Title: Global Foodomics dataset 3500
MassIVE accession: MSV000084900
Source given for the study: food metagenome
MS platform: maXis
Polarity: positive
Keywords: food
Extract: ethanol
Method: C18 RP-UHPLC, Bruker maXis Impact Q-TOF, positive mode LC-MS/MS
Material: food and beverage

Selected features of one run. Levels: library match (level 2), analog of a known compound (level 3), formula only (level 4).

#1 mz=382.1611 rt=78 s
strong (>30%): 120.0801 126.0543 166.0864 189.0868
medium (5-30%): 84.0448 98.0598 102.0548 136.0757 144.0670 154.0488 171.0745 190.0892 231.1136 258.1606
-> Likely formula C17H23N3O7 ([M+H]+, ion C17H24N3O7+). Estimated probability 0.97.
Assigned peaks: 84.0448: C4H6NO+ | 98.0598: C5H8NO+ | 102.0548: C4H8NO2+ | 126.0543: C6H8NO2+ | 136.0757: C8H10NO+ | 144.0670: C6H10NO3+ | 154.0488: C7H8NO3+ | 166.0864: C9H12NO2+ | 171.0745: C7H11N2O3+ | 189.0868: C7H13N2O4+ | 231.1136: C13H15N2O2+ | 258.1606: C15H20N3O+
Possible structures for C17H23N3O7 [M+H]+ (probability): 0.46 Ser-Glu-Phe, NC(CO)C(=O)NC(CCC(=O)O)C(=O)NC(Cc1ccccc1)C(=O)O | 0.04 Glu-Ser-Phe, NC(CCC(=O)O)C(=O)NC(CO)C(=O)NC(Cc1ccccc1)C(=O)O | 0.03 Phe-Glu-Ser, NC(Cc1ccccc1)C(=O)NC(CCC(=O)O)C(=O)NC(CO)C(=O)O | 0.47 something else

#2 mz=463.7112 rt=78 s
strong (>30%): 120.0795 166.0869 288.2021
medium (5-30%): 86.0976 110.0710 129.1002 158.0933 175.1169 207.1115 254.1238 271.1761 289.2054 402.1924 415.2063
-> No confident match or formula.

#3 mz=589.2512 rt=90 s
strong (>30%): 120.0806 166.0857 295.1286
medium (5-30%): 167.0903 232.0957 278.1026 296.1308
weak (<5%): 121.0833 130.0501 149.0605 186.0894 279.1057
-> The ion is C28H37N4O10+. Likely class: Carboxylic acids and derivatives. Estimated probability 1.00.
Assigned peaks: 149.0605: C9H9O2+ | 166.0857: C9H12NO2+ | 232.0957: C13H14NO3+ | 278.1026: C14H16NO5+ | 295.1286: C14H19N2O5+

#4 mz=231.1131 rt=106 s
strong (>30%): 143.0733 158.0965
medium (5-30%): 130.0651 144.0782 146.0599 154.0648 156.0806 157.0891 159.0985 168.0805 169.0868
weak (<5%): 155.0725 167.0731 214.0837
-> [M+H]+, C13H14N2O2, C1c2c([nH]c3ccccc23)C(C)NC1C(=O)O, Tetrahydroharman-3-carboxylic acid [level 2].
Assigned peaks: 130.0651: C9H8N+ indolylmethyl (quinolinium) | 146.0599: C9H8NO+ | 154.0648: C11H8N+ | 156.0806: C11H10N+ | 158.0965: C11H12N+ | 168.0805: C12H10N+ | 214.0837: C13H12NO2+

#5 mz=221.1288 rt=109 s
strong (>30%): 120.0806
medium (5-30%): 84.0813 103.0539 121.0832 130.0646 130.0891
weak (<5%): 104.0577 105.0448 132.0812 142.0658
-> Likely formula C12H16N2O2 ([M+H]+, ion C12H17N2O2+). Likely class: Carboxylic acids and derivatives. Estimated probability 0.94.
Assigned peaks: 84.0813: C5H10N+ | 103.0539: C8H7+ | 130.0646: C9H8N+ | 142.0658: C10H8N+

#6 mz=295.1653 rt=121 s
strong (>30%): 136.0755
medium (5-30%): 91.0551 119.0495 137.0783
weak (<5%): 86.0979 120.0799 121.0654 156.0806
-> C15H22N2O4, seen as [M+H]+. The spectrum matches H-Tyr-Leu-OH, CC(C)CC(NC(=O)C(N)Cc1ccc(O)cc1)C(=O)O (MSI level 2). Ambiguous: H-Tyr-Ile-OH (CCC(C)C(NC(=O)C(N)Cc1ccc(O)cc1)C(=O)O) fits too.
Assigned peaks: 86.0979: C5H12N+ | 91.0551: C7H7+ | 119.0495: C8H7O+ | 121.0654: C8H9O+ | 136.0755: C8H10NO+

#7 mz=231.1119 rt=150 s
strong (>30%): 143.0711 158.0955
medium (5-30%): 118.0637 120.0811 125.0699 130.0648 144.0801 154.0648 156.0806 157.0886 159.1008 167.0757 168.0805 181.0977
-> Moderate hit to Tetrahydroharman-3-carboxylic acid, CC1NC(C(=O)O)Cc2c1[nH]c1ccccc21; C13H14N2O2 as [M+H]+. The formula is firmer than the structure.
Assigned peaks: 118.0637: C8H8N+ | 130.0648: C9H8N+ | 144.0801: C10H10N+ | 154.0648: C11H8N+ | 156.0806: C11H10N+ | 158.0955: C11H12N+ | 168.0805: C12H10N+

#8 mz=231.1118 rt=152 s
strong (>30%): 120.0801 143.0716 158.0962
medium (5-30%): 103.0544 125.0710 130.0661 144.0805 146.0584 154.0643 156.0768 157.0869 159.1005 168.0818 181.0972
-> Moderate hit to Tetrahydroharman-3-carboxylic acid, CC1NC(C(=O)O)Cc2c1[nH]c1ccccc21; C13H14N2O2 as [M+H]+. The formula is firmer than the structure.
Assigned peaks: 130.0661: C9H8N+ | 144.0805: C10H10N+ | 146.0584: C9H8NO+ | 154.0643: C11H8N+ | 158.0962: C11H12N+ | 168.0818: C12H10N+

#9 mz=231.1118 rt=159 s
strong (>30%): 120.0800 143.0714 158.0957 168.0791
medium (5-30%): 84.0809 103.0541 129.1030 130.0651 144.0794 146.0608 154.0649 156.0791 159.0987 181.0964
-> Formula C13H14N2O2, ion [M+H]+. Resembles Tetrahydroharman-3-carboxylic acid (CC1NC(C(=O)O)Cc2c1[nH]c1ccccc21) but not peak for peak; possibly an isomer.
Assigned peaks: 130.0651: C9H8N+ | 144.0794: C10H10N+ | 146.0608: C9H8NO+ | 154.0649: C11H8N+ | 156.0791: C11H10N+ | 158.0957: C11H12N+ | 168.0791: C12H10N+

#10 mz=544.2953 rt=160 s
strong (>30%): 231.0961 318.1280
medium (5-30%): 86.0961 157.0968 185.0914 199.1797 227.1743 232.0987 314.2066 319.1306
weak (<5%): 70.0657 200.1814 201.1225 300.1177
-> Likely formula C24H41N5O9 ([M+H]+, ion C24H42N5O9+). Estimated probability 0.99.
Assigned peaks: 86.0961: C5H12N+ | 157.0968: C7H13N2O2+ | 185.0914: C8H13N2O3+ | 199.1797: C11H23N2O+ | 201.1225: C9H17N2O3+ | 227.1743: C12H23N2O2+ | 231.0961: C9H15N2O5+ | 314.2066: C15H28N3O4+

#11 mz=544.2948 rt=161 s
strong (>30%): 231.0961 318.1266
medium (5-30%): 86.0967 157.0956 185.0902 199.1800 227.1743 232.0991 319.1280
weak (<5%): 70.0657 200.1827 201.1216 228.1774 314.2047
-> Likely formula C24H41N5O9 ([M+H]+, ion C24H42N5O9+). Estimated probability 0.99.
Assigned peaks: 70.0657: C4H8N+ | 86.0967: C5H12N+ | 199.1800: C11H23N2O+ | 227.1743: C12H23N2O2+ | 231.0961: C9H15N2O5+

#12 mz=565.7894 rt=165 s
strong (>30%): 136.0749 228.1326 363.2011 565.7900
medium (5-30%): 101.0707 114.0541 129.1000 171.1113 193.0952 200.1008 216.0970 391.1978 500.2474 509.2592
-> Unassigned.

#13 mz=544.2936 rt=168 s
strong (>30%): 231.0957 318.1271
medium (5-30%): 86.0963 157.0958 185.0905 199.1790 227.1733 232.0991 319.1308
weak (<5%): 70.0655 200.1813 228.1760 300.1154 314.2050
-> Likely formula C24H41N5O9 ([M+H]+, ion C24H42N5O9+). Likely class: Polypeptides. Estimated probability 0.99.
Assigned peaks: 86.0963: C5H12N+ | 157.0958: C7H13N2O2+ | 185.0905: C8H13N2O3+ | 199.1790: C11H23N2O+ | 227.1733: C12H23N2O2+

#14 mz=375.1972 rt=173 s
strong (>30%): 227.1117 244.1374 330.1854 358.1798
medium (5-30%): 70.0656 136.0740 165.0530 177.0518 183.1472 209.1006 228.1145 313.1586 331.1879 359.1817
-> No confident match or formula.

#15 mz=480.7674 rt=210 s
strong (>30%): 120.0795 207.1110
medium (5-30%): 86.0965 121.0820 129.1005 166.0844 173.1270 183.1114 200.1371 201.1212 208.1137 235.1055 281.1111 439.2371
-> No annotation.

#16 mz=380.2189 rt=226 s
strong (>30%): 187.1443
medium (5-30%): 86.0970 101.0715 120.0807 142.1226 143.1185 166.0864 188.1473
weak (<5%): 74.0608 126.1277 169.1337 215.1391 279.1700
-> Likely formula C19H29N3O5 ([M+H]+, ion C19H30N3O5+). Estimated probability 0.99.
Assigned peaks: 86.0970: C5H12N+ | 101.0715: C4H9N2O+ | 142.1226: C8H16NO+ | 143.1185: C7H15N2O+ | 166.0864: C9H12NO2+ | 187.1443: C9H19N2O2+
Possible structures for C19H29N3O5 [M+H]+ (probability): 0.44 Thr-Ile-Phe, CCC(C)C(NC(=O)C(N)C(C)O)C(=O)NC(Cc1ccccc1)C(=O)O | 0.07 Thr-Leu-Phe, CC(C)CC(NC(=O)C(N)C(C)O)C(=O)NC(Cc1ccccc1)C(=O)O | 0.49 something else

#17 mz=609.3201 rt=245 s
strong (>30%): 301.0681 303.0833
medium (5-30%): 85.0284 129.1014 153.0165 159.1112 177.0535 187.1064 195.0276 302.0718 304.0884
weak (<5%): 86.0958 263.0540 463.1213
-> Unassigned.

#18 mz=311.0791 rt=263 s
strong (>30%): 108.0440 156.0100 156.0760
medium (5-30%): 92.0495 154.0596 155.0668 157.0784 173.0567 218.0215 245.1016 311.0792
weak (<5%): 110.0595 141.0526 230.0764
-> The ion is C12H15N4O4S+. Estimated probability 1.00.
Assigned peaks: 92.0495: C6H6N+ | 108.0440: C6H6NO+ | 154.0596: C6H8N3O2+ | 156.0100: C6H6NO2S+ | 156.0760: C6H10N3O2+ | 173.0567: C6H9N2O4+ | 245.1016: C12H13N4O2+ | 311.0792: C12H15N4O4S+ precursor

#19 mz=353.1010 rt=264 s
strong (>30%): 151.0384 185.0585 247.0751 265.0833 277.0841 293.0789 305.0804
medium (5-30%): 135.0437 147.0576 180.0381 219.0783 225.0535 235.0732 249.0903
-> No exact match. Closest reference: Sesamin, c1cc2c(cc1C1OCC3C(c4ccc5c(c4)OCO5)OCC13)OCO2 ([M+H-H2O]+ 337.1071), shifted by +15.9949 (+O). 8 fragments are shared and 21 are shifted. Ion formula C20H17O6+. The formula is firmer than the structure.
Assigned peaks: 135.0437: C8H7O2+ | 151.0384: C8H7O3+ | 185.0585: C12H9O2+ | 219.0783: C16H11O+ | 225.0535: C14H9O3+ | 235.0732: C16H11O2+ | 247.0751: C17H11O2+ | 249.0903: C17H13O2+ | 265.0833: C17H13O3+ | 277.0841: C18H13O3+ | 293.0789: C18H13O4+ | 305.0804: C19H13O4+

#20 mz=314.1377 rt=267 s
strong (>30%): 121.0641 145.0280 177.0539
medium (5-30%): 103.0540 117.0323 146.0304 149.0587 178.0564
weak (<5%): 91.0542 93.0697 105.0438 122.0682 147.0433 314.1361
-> Level 2: feruloyltyramine | C18H19NO4 | [M+H]+ | COc1cc(C=CC(=O)NCCc2ccc(O)cc2)ccc1O.
Assigned peaks: 91.0542: C7H7+ benzyl/tropylium | 93.0697: C7H9+ | 103.0540: C8H7+ | 117.0323: C8H5O+ | 121.0641: C8H9O+ (*CCc1ccc(O)cc1) | 145.0280: C9H5O2+ | 149.0587: C9H9O2+ (*C=Cc1ccc(O)c(OC)c1) | 177.0539: C10H9O3+ feruloyl acylium | 314.1361: C18H20NO4+ precursor

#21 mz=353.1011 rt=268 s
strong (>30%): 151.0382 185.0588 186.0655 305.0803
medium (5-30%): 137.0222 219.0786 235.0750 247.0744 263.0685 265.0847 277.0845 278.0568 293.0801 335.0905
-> The ion is C20H17O6+. Estimated probability 1.00.
Assigned peaks: 137.0222: C7H5O3+ | 151.0382: C8H7O3+ | 185.0588: C12H9O2+ | 219.0786: C16H11O+ | 235.0750: C16H11O2+ | 247.0744: C17H11O2+ | 263.0685: C17H11O3+ | 265.0847: C17H13O3+ | 277.0845: C18H13O3+ | 293.0801: C18H13O4+ | 305.0803: C19H13O4+ | 335.0905: C20H15O5+

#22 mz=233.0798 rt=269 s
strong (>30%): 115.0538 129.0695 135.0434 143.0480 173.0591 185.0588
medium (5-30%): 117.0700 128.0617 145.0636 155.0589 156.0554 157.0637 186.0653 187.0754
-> The ion is C13H13O4+. Estimated probability 1.00.
Assigned peaks: 115.0538: C9H7+ | 117.0700: C9H9+ | 129.0695: C10H9+ | 135.0434: C8H7O2+ | 143.0480: C10H7O+ | 145.0636: C10H9O+ | 157.0637: C11H9O+ | 173.0591: C11H9O2+ | 185.0588: C12H9O2+ | 187.0754: C12H11O2+

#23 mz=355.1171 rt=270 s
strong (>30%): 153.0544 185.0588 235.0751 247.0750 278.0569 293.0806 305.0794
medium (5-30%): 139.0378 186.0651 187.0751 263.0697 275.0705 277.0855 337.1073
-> The ion is C20H19O6+. Estimated probability 0.99.
Assigned peaks: 139.0378: C7H7O3+ | 153.0544: C8H9O3+ | 185.0588: C12H9O2+ | 187.0751: C12H11O2+ | 235.0751: C16H11O2+ | 247.0750: C17H11O2+ | 263.0697: C17H11O3+ | 275.0705: C18H11O3+ | 277.0855: C18H13O3+ | 293.0806: C18H13O4+ | 305.0794: C19H13O4+ | 337.1073: C20H17O5+

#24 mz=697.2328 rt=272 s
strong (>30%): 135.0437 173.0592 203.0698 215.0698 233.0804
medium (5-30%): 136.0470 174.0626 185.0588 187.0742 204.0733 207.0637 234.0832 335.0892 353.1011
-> The ion is C32H41O17+. Estimated probability 0.98.
Assigned peaks: 135.0437: C8H7O2+ | 173.0592: C11H9O2+ | 185.0588: C12H9O2+ | 187.0742: C12H11O2+ | 203.0698: C12H11O3+ | 207.0637: C11H11O4+ | 215.0698: C13H11O3+ | 233.0804: C13H13O4+ | 335.0892: C20H15O5+ | 353.1011: C20H17O6+

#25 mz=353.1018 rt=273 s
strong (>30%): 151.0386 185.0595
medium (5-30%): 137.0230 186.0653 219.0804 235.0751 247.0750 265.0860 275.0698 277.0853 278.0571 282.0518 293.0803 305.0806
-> The ion is C20H17O6+. Estimated probability 1.00.
Assigned peaks: 137.0230: C7H5O3+ | 151.0386: C8H7O3+ | 185.0595: C12H9O2+ | 219.0804: C16H11O+ | 235.0751: C16H11O2+ | 247.0750: C17H11O2+ | 265.0860: C17H13O3+ | 275.0698: C18H11O3+ | 277.0853: C18H13O3+ | 293.0803: C18H13O4+ | 305.0806: C19H13O4+

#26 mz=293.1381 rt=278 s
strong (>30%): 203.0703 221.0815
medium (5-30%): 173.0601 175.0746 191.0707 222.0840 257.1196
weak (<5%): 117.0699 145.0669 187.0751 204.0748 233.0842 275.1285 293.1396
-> The ion is C16H21O5+. Likely class: Benzopyrans. Estimated probability 1.00.
Assigned peaks: 173.0601: C11H9O2+ | 175.0746: C11H11O2+ | 191.0707: C11H11O3+ | 203.0703: C12H11O3+ | 221.0815: C12H13O4+ | 257.1196: C16H17O3+ | 293.1396: C16H21O5+ precursor
Possible structures for C16H20O5 [M+H]+ (probability): 0.15 Coriandrone B, COc1cc2c(c3c1CC(O)C(C)(C)O3)C(=O)OC(C)C2 | 0.07 C=C(C)C(O)Cc1c(OC)cc2c(c1O)C(=O)OC(C)C2 | 0.05 COc1cc2c(c(O)c1CC1OC1(C)C)C(=O)OC(C)C2 (in silico) | 0.05 Coriandrone A, COc1cc2c(c3c1CC(C(C)(C)O)O3)C(=O)OC(C)C2 | 0.68 something else

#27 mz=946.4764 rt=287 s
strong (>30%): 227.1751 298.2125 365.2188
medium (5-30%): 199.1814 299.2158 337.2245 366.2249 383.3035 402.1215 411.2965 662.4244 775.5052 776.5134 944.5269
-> No confident match or formula.

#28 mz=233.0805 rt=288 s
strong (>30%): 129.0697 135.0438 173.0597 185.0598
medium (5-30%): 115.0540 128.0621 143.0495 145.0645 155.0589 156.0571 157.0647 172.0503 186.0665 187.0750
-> Likely formula C13H12O4 ([M+H]+, ion C13H13O4+). Estimated probability 0.76.
Assigned peaks: 115.0540: C9H7+ | 129.0697: C10H9+ | 135.0438: C8H7O2+ | 143.0495: C10H7O+ | 145.0645: C10H9O+ | 157.0647: C11H9O+ | 173.0597: C11H9O2+ | 185.0598: C12H9O2+ | 187.0750: C12H11O2+
Possible structures (probability): 0.08 Samin, OC1OCC2C(c3ccc4c(c3)OCO4)OCC12 as [M+H-H2O]+ | 0.04 O=C1CC(C=Cc2ccc3c(c2)OCO3)CO1 as [M+H]+ (in silico) | 0.04 5-(1,3-benzodioxol-5-yl)-3-methylpenta-2,4-dienoic acid, CC(C=Cc1ccc2c(c1)OCO2)=CC(=O)O as [M+H]+ | 0.84 something else

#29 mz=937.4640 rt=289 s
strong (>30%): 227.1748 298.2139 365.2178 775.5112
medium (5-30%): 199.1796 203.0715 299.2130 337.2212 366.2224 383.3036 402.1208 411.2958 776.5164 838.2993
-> No annotation.

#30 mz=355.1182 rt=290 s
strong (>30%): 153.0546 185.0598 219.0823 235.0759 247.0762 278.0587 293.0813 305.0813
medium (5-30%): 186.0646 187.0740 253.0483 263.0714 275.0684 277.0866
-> The ion is C20H19O6+. Estimated probability 0.99.
Assigned peaks: 153.0546: C8H9O3+ | 185.0598: C12H9O2+ | 187.0740: C12H11O2+ | 219.0823: C16H11O+ | 235.0759: C16H11O2+ | 247.0762: C17H11O2+ | 253.0483: C15H9O4+ | 263.0714: C17H11O3+ | 275.0684: C18H11O3+ | 277.0866: C18H13O3+ | 293.0813: C18H13O4+ | 305.0813: C19H13O4+
